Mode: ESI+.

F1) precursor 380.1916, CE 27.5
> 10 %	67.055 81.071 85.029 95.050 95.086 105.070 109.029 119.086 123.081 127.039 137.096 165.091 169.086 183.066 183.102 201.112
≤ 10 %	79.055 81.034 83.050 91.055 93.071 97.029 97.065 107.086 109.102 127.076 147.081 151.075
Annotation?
Ion C16H30NO9+, likely [M+NH4]+ of C16H26O9; structure open.

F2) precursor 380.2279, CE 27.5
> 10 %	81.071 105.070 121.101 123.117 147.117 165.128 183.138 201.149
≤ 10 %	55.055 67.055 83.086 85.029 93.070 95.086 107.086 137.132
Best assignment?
Assigned ions: 183.138 C11H19O2+, 165.128 C11H17O+, 147.117 C11H15+, 123.117 C9H15+. Ion C17H34NO8+, likely [M+NH4]+ of C17H30O8; structure open. Class: Fatty Acyls.
Candidates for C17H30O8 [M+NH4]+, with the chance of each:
CC(CCCCCC1CCC(=O)O1)OC1OC(CO)C(O)C(O)C1O (in silico): 6%
CCC(CCCC1CC1CC(=O)O)OC1OC(CO)C(O)C(O)C1O: 4%
something else: 90%

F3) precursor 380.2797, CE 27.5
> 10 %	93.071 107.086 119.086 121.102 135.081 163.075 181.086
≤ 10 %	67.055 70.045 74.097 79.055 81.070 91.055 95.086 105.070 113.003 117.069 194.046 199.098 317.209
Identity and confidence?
Fragment formulas: 181.086 C10H13O3+, 163.075 C10H11O2+, 135.081 C9H11O+, 121.102 C9H13+, 107.086 C8H11+, 93.071 C7H9+. Composition C22H38NO4+; not identified further.

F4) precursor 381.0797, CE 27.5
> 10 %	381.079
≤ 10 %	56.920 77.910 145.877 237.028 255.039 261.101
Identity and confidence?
No confident match or formula.

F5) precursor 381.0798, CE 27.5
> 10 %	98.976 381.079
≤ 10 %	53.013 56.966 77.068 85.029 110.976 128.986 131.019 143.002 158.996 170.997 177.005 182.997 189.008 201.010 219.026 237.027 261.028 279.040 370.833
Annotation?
Unknown.

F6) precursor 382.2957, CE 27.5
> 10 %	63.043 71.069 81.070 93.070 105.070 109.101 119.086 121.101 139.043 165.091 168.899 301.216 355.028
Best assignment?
Fragment formulas: 121.101 C9H13+, 93.070 C7H9+. Composition C22H40NO4+; not identified further.

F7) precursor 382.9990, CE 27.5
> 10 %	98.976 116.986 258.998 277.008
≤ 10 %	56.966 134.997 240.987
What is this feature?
Unknown.

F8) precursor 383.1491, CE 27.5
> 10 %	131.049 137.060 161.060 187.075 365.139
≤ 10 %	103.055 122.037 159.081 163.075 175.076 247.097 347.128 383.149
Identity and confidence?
Assigned ions: 187.075 C12H11O2+, 161.060 C10H9O2+, 137.060 C8H9O2+. Composition C22H23O6+; not identified further.

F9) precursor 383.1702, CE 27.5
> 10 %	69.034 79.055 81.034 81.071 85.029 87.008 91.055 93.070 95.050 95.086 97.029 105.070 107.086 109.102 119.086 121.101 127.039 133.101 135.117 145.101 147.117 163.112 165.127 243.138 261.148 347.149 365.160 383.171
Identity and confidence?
Peaks explained: 107.086 C8H11+, 105.070 C8H9+, 93.070 C7H9+. Composition C19H27O8+; not identified further.

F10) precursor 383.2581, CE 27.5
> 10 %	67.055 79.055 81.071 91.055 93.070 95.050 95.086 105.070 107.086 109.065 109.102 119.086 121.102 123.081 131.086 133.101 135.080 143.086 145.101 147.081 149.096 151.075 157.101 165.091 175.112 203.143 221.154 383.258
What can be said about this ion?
Assigned ions: 105.070 C8H9+, 93.070 C7H9+. Composition C25H35O3+; not identified further. Class: Prenol lipids.

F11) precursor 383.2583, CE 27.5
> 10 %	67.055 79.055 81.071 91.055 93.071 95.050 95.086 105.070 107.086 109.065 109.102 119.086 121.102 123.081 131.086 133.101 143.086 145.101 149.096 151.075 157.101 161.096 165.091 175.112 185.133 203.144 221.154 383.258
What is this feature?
Fragment formulas: 121.102 C9H13+, 119.086 C9H11+, 107.086 C8H11+, 105.070 C8H9+, 93.071 C7H9+, 91.055 C7H7+. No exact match. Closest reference: 5-[2-(furan-3-yl)ethyl]-8-hydroxy-5,6,8a-trimethyl-3,4,4a,6,7,8-hexahydronaphthalene-1-carboxylic acid, CC1CC(O)C2(C)C(C(=O)O)=CCCC2C1(C)CCc1ccoc1 ([M+H-H2O]+ 315.1955), shifted by +68.0626 (+C5H8). That gives C25H35O3+. The formula is firmer than the structure.

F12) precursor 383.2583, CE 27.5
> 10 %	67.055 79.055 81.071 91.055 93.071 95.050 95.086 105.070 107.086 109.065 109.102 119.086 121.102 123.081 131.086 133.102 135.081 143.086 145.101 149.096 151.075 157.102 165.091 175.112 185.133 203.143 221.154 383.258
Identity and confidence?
Main product ions: 221.154 C14H21O2+, 119.086 C9H11+, 107.086 C8H11+, 105.070 C8H9+, 93.071 C7H9+, 91.055 C7H7+. Composition C25H35O3+; not identified further. Class: Prenol lipids.

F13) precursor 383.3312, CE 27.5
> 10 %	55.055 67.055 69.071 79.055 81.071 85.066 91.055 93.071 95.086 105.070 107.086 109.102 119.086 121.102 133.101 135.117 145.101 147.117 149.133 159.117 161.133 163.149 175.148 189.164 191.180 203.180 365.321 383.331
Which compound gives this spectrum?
Peaks explained: 191.180 C14H23+, 121.102 C9H13+, 119.086 C9H11+, 107.086 C8H11+, 105.070 C8H9+, 95.086 C7H11+. Composition C27H43O+; not identified further.

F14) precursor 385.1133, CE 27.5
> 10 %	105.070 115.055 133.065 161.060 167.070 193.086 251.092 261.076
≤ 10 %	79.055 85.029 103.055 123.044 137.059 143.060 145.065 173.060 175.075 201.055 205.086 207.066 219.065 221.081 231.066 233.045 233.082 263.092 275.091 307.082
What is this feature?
Fragments: 193.086 C11H13O3+, 161.060 C10H9O2+. Composition C17H21O10+; not identified further.

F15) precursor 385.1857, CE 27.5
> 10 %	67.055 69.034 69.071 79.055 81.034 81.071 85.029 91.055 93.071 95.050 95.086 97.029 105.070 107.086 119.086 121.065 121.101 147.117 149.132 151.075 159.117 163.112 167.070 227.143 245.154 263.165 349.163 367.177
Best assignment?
Fragments: 149.132 C11H17+, 105.070 C8H9+. Ion C19H29O8+, likely [M+H]+ of C19H28O8; structure open. Class: Carboxylic acids and derivatives.

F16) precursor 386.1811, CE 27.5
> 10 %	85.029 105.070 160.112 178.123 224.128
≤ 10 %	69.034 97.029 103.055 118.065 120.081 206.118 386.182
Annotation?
Assigned ions: 224.128 C12H18NO3+, 178.123 C11H16NO+, 160.112 C11H14N+, 85.029 C4H5O2+. Ion C18H28NO8+, likely [M+H]+ of C18H27NO8; structure open. Class: Carboxylic acids and derivatives.
Candidates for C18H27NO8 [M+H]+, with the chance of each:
CC(CNC(Cc1ccccc1)C(=O)O)OC1OC(CO)C(O)C(O)C1O (in silico): 21%
something else: 79%

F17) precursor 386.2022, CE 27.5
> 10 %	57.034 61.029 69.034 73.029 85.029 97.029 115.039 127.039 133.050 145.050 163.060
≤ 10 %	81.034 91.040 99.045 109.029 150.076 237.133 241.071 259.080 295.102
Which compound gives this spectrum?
Assigned ions: 85.029 C4H5O2+, 73.029 C3H5O2+. Ion C15H32NO10+, likely [M+NH4]+ of C15H28O10; structure open.

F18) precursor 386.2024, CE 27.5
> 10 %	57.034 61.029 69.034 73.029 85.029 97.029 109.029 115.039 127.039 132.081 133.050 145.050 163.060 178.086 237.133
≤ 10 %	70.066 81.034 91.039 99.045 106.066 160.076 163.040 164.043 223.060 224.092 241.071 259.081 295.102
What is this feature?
Fragment formulas: 145.050 C6H9O4+, 97.029 C5H5O2+, 85.029 C4H5O2+, 73.029 C3H5O2+. Ion C15H32NO10+, likely [M+NH4]+ of C15H28O10; structure open.

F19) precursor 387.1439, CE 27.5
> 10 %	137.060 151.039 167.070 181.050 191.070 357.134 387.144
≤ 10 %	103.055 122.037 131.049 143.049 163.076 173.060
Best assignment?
Main product ions: 191.070 C11H11O3+, 181.050 C9H9O4+, 167.070 C9H11O3+, 137.060 C8H9O2+. Composition C21H23O7+; not identified further.

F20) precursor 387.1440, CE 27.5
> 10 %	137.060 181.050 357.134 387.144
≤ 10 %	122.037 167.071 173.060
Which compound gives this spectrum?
Fragments: 357.134 C20H21O6+, 181.050 C9H9O4+, 167.071 C9H11O3+, 137.060 C8H9O2+. Composition C21H23O7+; not identified further.

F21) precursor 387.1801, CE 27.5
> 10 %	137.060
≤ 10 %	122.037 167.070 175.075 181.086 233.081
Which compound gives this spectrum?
Peaks explained: 181.086 C10H13O3+, 167.070 C9H11O3+, 137.060 C8H9O2+. Composition C22H27O6+; not identified further.

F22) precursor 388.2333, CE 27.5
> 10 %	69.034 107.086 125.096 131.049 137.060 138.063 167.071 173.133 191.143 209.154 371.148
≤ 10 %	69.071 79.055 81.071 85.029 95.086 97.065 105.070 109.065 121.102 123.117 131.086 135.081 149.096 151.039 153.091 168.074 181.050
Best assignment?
Fragment formulas: 209.154 C13H21O2+, 191.143 C13H19O+. Ion C19H34NO7+, likely [M+NH4]+ of C19H30O7; structure open.

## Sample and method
Source given for the study: Forsythia viridissima
Acquired on: Q Exactive
Dataset: Reference metabolome of Forsythia viridissima, several tissues, redundant spectra removed
